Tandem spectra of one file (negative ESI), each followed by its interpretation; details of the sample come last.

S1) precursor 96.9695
strong (>30%): 78.958 [O3P- (loss of H2O)]
medium (5-30%): 79.957
Ion formula H2O4P-; adduct and structure open. May be an in-source fragment. Estimated probability 0.95. Elutes at 818 s. Energy setting: 35.

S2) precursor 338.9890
strong (>30%): 78.958 [O3P-] 96.969 [H2O4P-]
medium (5-30%): 158.924 241.011 [C6H10O8P- (loss of H3PO4)] 338.987 [C6H13O12P2- (precursor)]
weak (<5%): 176.935
Ion C6H13O12P2-, likely [M-H]- of C6H14O12P2; structure open. Estimated probability 0.99. Elutes at 820 s. Energy setting: 35.
Candidates for C6H14O12P2 [M-H]-, with the chance of each: Fosfructose, O=P(O)(O)OCC1OC(O)(COP(=O)(O)O)C(O)C1O 0.30 | 1,6-di-O-phosphono-fructose, O=C(COP(=O)(O)O)C(O)C(O)C(O)COP(=O)(O)O 0.14 | Fructose 2,6-bisphosphate, O=P(O)(O)OCC1OC(CO)(OP(=O)(O)O)C(O)C1O 0.13 | none of these 0.43

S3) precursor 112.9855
strong (>30%): 68.995 [CF3- (loss of CO2)]
medium (5-30%): 53.966 84.990 [CF3O- (loss of CO)] 86.015 112.985 [C2F3O2- (precursor)]
Ion C2F3O2-, likely [M-H]- of C2HF3O2; structure open. Likely class: Carboxylic acids and derivatives. Estimated probability 0.98. Elutes at 821 s. Energy setting: 35.
Candidates for C2HF3O2 [M-H]-, with the chance of each: Trifluoroacetic acid, O=C(O)C(F)(F)F 0.16 | 2,2-difluoro-2-hydroxyacetyl fluoride, O=C(F)C(O)(F)F 0.09 | none of these 0.75

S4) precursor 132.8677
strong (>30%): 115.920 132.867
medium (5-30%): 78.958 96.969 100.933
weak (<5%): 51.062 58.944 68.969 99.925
Unassigned. Elutes at 825 s. Energy setting: 35.

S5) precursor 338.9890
strong (>30%): 78.958 [O3P-] 96.969 [H2O4P-]
medium (5-30%): 158.924 176.935 241.010 [C6H10O8P- (loss of H3PO4)] 338.987 [C6H13O12P2- (precursor)]
Ion C6H13O12P2-, likely [M-H]- of C6H14O12P2; structure open. Likely class: Organooxygen compounds. Estimated probability 0.99. Elutes at 825 s. Energy setting: 35.
Candidates for C6H14O12P2 [M-H]-, with the chance of each: Fosfructose, O=P(O)(O)OCC1OC(O)(COP(=O)(O)O)C(O)C1O 0.30 | 1,6-di-O-phosphono-fructose, O=C(COP(=O)(O)O)C(O)C(O)C(O)COP(=O)(O)O 0.14 | Fructose 2,6-bisphosphate, O=P(O)(O)OCC1OC(CO)(OP(=O)(O)O)C(O)C1O 0.13 | none of these 0.43

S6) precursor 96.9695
strong (>30%): 78.958 [O3P- (loss of H2O)]
medium (5-30%): 79.957
Ion formula H2O4P-; adduct and structure open. May be an in-source fragment. Estimated probability 0.91. Elutes at 829 s. Energy setting: 35.

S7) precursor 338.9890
strong (>30%): 78.958 [O3P-] 96.969 [H2O4P-]
medium (5-30%): 241.011 [C6H10O8P- (loss of H3PO4)] 338.988 [C6H13O12P2- (precursor)]
Ion C6H13O12P2-, likely [M-H]- of C6H14O12P2; structure open. Likely class: Organooxygen compounds. Estimated probability 0.99. Elutes at 831 s. Energy setting: 35.
Candidates for C6H14O12P2 [M-H]-, with the chance of each: Fosfructose, O=P(O)(O)OCC1OC(O)(COP(=O)(O)O)C(O)C1O 0.30 | 1,6-di-O-phosphono-fructose, O=C(COP(=O)(O)O)C(O)C(O)C(O)COP(=O)(O)O 0.14 | Fructose 2,6-bisphosphate, O=P(O)(O)OCC1OC(CO)(OP(=O)(O)O)C(O)C1O 0.13 | none of these 0.43

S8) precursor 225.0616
strong (>30%): 104.927 179.055 [C6H11O6- (loss of CH2O2)]
medium (5-30%): 87.008 [C3H3O3- (loss of C4H10O5)] 93.113 101.106 106.010 161.044 [C6H9O5- (loss of CH2O2 + H2O)] 197.770
Ion formula C7H13O8-; adduct and structure open. Estimated probability 1.00. Elutes at 831 s. Energy setting: 35.

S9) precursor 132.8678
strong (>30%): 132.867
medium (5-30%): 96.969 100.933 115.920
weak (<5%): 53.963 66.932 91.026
No annotation. Elutes at 836 s. Energy setting: 35.

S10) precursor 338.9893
strong (>30%): 78.958 [O3P-] 96.969 [H2O4P-]
medium (5-30%): 158.924 241.010 [C6H10O8P- (loss of H3PO4)] 338.986 [C6H13O12P2- (precursor)]
weak (<5%): 176.935
Ion C6H13O12P2-, likely [M-H]- of C6H14O12P2; structure open. Likely class: Organooxygen compounds. Estimated probability 0.99. Elutes at 836 s. Energy setting: 35.
Candidates for C6H14O12P2 [M-H]-, with the chance of each: Fosfructose, O=P(O)(O)OCC1OC(O)(COP(=O)(O)O)C(O)C1O 0.30 | 1,6-di-O-phosphono-fructose, O=C(COP(=O)(O)O)C(O)C(O)C(O)COP(=O)(O)O 0.14 | Fructose 2,6-bisphosphate, O=P(O)(O)OCC1OC(CO)(OP(=O)(O)O)C(O)C1O 0.13 | none of these 0.43

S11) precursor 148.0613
strong (>30%): 70.029 [C3H4NO- (loss of C2H6O3)] 120.066 [C4H10NO3- (loss of CO)] 148.061 [C5H10NO4- (precursor)]
medium (5-30%): 80.982 130.050 [C5H8NO3- (loss of H2O)] 136.852 144.898
Ion formula probably C5H10NO4-. Estimated probability 0.78. Elutes at 839 s. Energy setting: 35.
Candidates for C5H11NO4 [M-H]-, with the chance of each: N-[1,3-dihydroxy-2-(hydroxymethyl)propan-2-yl]formamide, O=CNC(CO)(CO)CO 0.24 | N-(2,3,4-trihydroxybutyl)formamide, O=CNCC(O)C(O)CO 0.10 | N-(1,3,4-trihydroxybutan-2-yl)formamide, O=CNC(CO)C(O)CO 0.04 | none of these 0.62

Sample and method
Sample origin: Homo sapiens
Acquired on: Thermo Fusion Tribrid Orbitrap
Run details: treatment: none (non-IBD control); material: colon biopsy; clinical group: non-IBD control; chromatography: Reversed phase; ACQUITY UPLC CSH C18 (100 x 1 mm, 1.7 um); sample source: Biopsy; factor: Control
Dataset: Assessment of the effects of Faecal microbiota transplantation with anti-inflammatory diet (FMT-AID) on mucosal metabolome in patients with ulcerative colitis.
